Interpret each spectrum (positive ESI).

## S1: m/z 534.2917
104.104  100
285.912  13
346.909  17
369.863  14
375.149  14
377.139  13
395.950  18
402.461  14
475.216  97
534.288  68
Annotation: Unassigned. tR 15.3 min.

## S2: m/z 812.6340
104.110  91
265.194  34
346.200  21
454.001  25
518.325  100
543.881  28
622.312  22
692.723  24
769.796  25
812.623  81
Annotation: Not annotated. tR 15.4 min.

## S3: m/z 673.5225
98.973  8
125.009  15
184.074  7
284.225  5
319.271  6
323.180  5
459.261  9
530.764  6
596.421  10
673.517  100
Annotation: [M+H]+ of SM 32:2;O2, C37H73N2O6P (rule-based lipid annotation). Only the total of carbons and double bonds is known. tR 21.7 min.

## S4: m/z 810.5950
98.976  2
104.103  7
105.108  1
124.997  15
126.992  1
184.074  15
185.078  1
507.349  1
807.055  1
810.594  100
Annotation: [M+H]+ of PC 38:4, C46H84NO8P (rule-based lipid annotation). tR 21.0 min.

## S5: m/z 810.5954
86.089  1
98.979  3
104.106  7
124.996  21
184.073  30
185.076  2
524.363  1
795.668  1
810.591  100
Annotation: Lipid: PC 38:4 (C46H84NO8P, [M+H]+). Only the total of carbons and double bonds is known. tR 22.1 min.
Fragment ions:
- 104.106 C5H14NO+
- 810.591 precursor

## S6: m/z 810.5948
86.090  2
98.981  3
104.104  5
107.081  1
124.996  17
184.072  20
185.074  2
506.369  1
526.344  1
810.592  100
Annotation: Fragments are those of a phosphatidylcholine. Mass fits PC 38:4, C46H84NO8P, as [M+H]+. tR 21.6 min.
Fragment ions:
- 184.072 C5H15NO4P+
- 810.592 precursor

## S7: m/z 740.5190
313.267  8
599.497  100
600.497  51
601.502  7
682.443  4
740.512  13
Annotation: PE 36:4, C41H74NO8P, [M+H]+; phosphatidylethanolamine by its class-specific fragments. tR 22.7 min.
Fragment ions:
- 599.497 C39H67O4+
- 600.497 C38H66NO4+
- 740.512 precursor

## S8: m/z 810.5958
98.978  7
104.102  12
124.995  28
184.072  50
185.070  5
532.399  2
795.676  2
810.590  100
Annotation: PC 38:4, C46H84NO8P, [M+H]+; phosphatidylcholine by its class-specific fragments. tR 22.7 min.
Fragment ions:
- 184.072 C5H15NO4P+
- 810.590 precursor

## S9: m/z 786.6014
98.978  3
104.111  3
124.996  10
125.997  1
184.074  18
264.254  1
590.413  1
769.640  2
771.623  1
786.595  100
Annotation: Fragments are those of a phosphatidylcholine. Mass fits PC 36:2, C44H84NO8P, as [M+H]+. tR 22.8 min.
Fragment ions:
- 590.413 C31H61NO7P+
- 786.595 precursor

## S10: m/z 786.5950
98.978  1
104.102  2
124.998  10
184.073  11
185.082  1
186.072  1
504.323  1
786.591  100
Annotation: Fragments are those of a phosphatidylcholine. Mass fits PC 36:2, C44H84NO8P, as [M+H]+. tR 21.2 min.
Fragment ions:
- 185.082 C9H13O4+
- 786.591 precursor

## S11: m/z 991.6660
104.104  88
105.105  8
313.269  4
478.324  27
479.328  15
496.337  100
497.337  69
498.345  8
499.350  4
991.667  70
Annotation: Ion formula C48H101N2O14P2+; adduct and structure open. Likely class: Glycerophospholipids. tR 15.3 min.

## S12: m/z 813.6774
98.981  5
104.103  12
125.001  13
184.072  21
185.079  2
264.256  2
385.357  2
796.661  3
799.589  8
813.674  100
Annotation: Fragments are those of a sphingomyelin. Mass fits SM 42:2;O2, C47H93N2O6P, as [M+H]+. Only the total of carbons and double bonds is known. tR 22.9 min.
Fragment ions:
- 125.001 C2H6O4P+
- 184.072 C5H15NO4P+
- 796.661 C47H91NO6P+ (loss of NH3)
- 813.674 precursor

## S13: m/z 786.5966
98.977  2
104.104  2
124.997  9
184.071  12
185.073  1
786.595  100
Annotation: [M+H]+ of PC 36:2, C44H84NO8P (rule-based lipid annotation). tR 18.4 min.
Fragment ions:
- 184.071 C5H15NO4P+
- 786.595 precursor

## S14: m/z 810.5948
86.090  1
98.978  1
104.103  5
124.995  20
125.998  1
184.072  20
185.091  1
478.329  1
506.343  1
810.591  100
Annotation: PC 38:4, C46H84NO8P, [M+H]+; phosphatidylcholine by its class-specific fragments. tR 21.0 min.
Fragment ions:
- 184.072 C5H15NO4P+
- 478.329 C24H49NO6P+
- 810.591 precursor

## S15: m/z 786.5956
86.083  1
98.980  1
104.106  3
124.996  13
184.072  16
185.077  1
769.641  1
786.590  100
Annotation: phosphatidylcholine; PC 36:2; C44H84NO8P; [M+H]+. Only the total of carbons and double bonds is known. tR 23.4 min.
Fragment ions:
- 104.106 C5H14NO+
- 184.072 C5H15NO4P+
- 786.590 precursor

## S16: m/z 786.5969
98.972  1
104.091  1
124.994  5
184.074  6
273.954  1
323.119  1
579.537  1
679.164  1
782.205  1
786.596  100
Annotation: Fragments are those of a phosphatidylcholine. Mass fits PC 36:2, C44H84NO8P, as [M+H]+. tR 15.2 min.
Fragment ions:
- 579.537 C37H71O4+
- 786.596 precursor

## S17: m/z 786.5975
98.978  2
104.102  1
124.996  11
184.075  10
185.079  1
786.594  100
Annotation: Level 3: PC 36:2 | C44H84NO8P | [M+H]+. tR 18.5 min.

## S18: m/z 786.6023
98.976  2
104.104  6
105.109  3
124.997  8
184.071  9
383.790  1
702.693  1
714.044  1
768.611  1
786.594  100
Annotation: PC 36:2, C44H84NO8P, [M+H]+; phosphatidylcholine by its class-specific fragments. Sum composition; the individual chains are not resolved. tR 22.3 min.
Fragment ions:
- 184.071 C5H15NO4P+
- 786.594 precursor

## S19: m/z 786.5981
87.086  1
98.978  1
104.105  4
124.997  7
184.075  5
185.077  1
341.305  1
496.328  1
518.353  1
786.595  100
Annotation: PC 36:2, C44H84NO8P, [M+H]+; phosphatidylcholine by its class-specific fragments. Sum composition; the individual chains are not resolved. tR 15.2 min.
Fragment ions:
- 104.105 C5H14NO+
- 184.075 C12H10NO+
- 341.305 C21H41O3+
- 786.595 precursor

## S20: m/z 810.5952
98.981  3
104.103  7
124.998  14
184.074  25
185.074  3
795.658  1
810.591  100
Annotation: [M+H]+ of PC 38:4, C46H84NO8P (rule-based lipid annotation). tR 22.2 min.
Fragment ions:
- 124.998 C2H6O4P+
- 810.591 precursor

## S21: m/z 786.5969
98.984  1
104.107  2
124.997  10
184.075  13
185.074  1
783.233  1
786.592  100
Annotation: Level 3: PC 36:2 | C44H84NO8P | [M+H]+. tR 23.4 min.
Fragment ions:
- 98.984 H4O4P+
- 104.107 C5H14NO+
- 184.075 C12H10NO+
- 786.592 precursor

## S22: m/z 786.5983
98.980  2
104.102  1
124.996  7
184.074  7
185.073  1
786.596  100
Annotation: PC 36:2, C44H84NO8P, [M+H]+; phosphatidylcholine by its class-specific fragments. tR 16.7 min.

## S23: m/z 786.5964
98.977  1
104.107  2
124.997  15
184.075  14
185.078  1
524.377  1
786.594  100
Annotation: Fragments are those of a phosphatidylcholine. Mass fits PC 36:2, C44H84NO8P, as [M+H]+. tR 20.6 min.
Fragment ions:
- 104.107 C5H14NO+
- 184.075 C12H10NO+
- 786.594 precursor

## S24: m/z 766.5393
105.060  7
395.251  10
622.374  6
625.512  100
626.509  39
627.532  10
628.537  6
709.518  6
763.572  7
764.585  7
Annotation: phosphatidylethanolamine; PE 38:5; C43H76NO8P; [M+H]+. tR 23.7 min.
Fragment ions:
- 627.532 C41H71O4+
- 709.518 C41H74O7P+ (loss of C2H3NO)

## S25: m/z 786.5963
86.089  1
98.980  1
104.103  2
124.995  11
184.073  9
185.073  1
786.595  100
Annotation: PC 36:2, C44H84NO8P, [M+H]+; phosphatidylcholine by its class-specific fragments. tR 18.3 min.
Fragment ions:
- 184.073 C5H15NO4P+
- 786.595 precursor

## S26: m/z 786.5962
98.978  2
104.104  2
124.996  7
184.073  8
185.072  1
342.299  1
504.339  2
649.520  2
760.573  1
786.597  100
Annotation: Fragments are those of a phosphatidylcholine. Mass fits PC 36:2, C44H84NO8P, as [M+H]+. tR 21.7 min.
Fragment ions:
- 184.073 C5H15NO4P+
- 342.299 C20H40NO3+
- 504.339 C26H51NO6P+
- 786.597 precursor

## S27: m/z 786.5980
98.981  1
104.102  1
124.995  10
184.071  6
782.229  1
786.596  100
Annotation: [M+H]+ of PC 36:2, C44H84NO8P (rule-based lipid annotation). tR 16.1 min.
Fragment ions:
- 184.071 C5H15NO4P+
- 786.596 precursor

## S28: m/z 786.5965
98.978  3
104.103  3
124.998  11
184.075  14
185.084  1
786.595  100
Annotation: Level 3: PC 36:2 | C44H84NO8P | [M+H]+. tR 19.5 min.
Fragment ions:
- 184.075 C12H10NO+
- 786.595 precursor

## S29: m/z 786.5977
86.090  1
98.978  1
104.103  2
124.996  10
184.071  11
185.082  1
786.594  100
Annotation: Fragments are those of a phosphatidylcholine. Mass fits PC 36:2, C44H84NO8P, as [M+H]+. tR 17.7 min.
Fragment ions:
- 184.071 C5H15NO4P+
- 185.082 C9H13O4+
- 786.594 precursor

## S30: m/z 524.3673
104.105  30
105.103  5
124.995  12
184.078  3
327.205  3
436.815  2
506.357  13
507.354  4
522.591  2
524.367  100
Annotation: Ion formula C26H55NO7P+; adduct and structure open. Likely class: Glycerophospholipids. tR 17.4 min.
Fragment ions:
- 104.105 C5H14NO+
- 506.357 C26H53NO6P+ (loss of H2O)
- 524.367 precursor

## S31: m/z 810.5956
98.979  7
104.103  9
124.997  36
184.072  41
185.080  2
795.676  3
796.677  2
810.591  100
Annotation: Lipid: PC 38:4 (C46H84NO8P, [M+H]+). tR 22.7 min.
Fragment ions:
- 184.072 C5H15NO4P+
- 185.080 C9H13O4+
- 810.591 precursor

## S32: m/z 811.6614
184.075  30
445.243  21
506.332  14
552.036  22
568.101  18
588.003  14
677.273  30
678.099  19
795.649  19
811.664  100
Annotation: Level 3: SM 42:3;O2 | C47H91N2O6P | [M+H]+. Only the total of carbons and double bonds is known. tR 16.2 min.
Fragment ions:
- 184.075 C12H10NO+
- 811.664 precursor

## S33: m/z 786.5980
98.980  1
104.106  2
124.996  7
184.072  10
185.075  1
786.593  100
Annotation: [M+H]+ of PC 36:2, C44H84NO8P (rule-based lipid annotation). tR 16.6 min.
Fragment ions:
- 104.106 C5H14NO+
- 184.072 C5H15NO4P+
- 786.593 precursor

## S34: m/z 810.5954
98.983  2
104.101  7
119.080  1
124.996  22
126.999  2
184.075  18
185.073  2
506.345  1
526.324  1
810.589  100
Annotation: Level 3: PC 38:4 | C46H84NO8P | [M+H]+. tR 21.6 min.
Fragment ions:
- 98.983 H4O4P+
- 526.324 C28H49NO6P+
- 810.589 precursor

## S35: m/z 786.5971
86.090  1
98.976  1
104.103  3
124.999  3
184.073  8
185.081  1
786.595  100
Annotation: [M+H]+ of PC 36:2, C44H84NO8P (rule-based lipid annotation). Sum composition; the individual chains are not resolved. tR 16.5 min.
Fragment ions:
- 124.999 C2H6O4P+
- 185.081 C9H13O4+
- 786.595 precursor

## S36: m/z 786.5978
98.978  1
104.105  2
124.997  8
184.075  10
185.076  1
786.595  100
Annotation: [M+H]+ of PC 36:2, C44H84NO8P (rule-based lipid annotation). tR 17.8 min.
Fragment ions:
- 184.075 C12H10NO+
- 786.595 precursor

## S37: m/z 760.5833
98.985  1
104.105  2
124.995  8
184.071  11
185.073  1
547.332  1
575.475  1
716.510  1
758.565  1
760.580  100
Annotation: phosphatidylcholine; PC 34:1; C42H82NO8P; [M+H]+. tR 23.6 min.
Fragment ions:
- 98.985 H4O4P+
- 184.071 C5H15NO4P+
- 547.332 C28H52O8P+
- 575.475 C33H68O5P+
- 760.580 precursor

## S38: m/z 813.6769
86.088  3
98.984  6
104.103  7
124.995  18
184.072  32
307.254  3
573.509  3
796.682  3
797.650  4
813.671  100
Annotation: sphingomyelin; SM 42:2;O2; C47H93N2O6P; [M+H]+. tR 23.5 min.
Fragment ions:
- 98.984 H4O4P+
- 184.072 C5H15NO4P+
- 797.650 C46H90N2O6P+ (loss of CH4)

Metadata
Sample origin: Homo sapiens
Acquired on: micrOTOF-Q II
Preparation in this study: Venous blood extracted with acetonitrile-methanol (1:1); reverse phase C18 LC, electrospray positive mode on a micrOTOF-Q II.
Run details: extract: acetonitrile-methanol (1:1); clinical group: COVID-19 (SARS-CoV-2), hospitalized; material: blood; method: reverse phase C18, ESI positive, micrOTOF-Q II
Data set: Randomized clinical trial for the treatment of moderate to severe cases of the disease caused by the new coronavirus-2019 with chloroquine and placebo versus chloroquine and colchicine
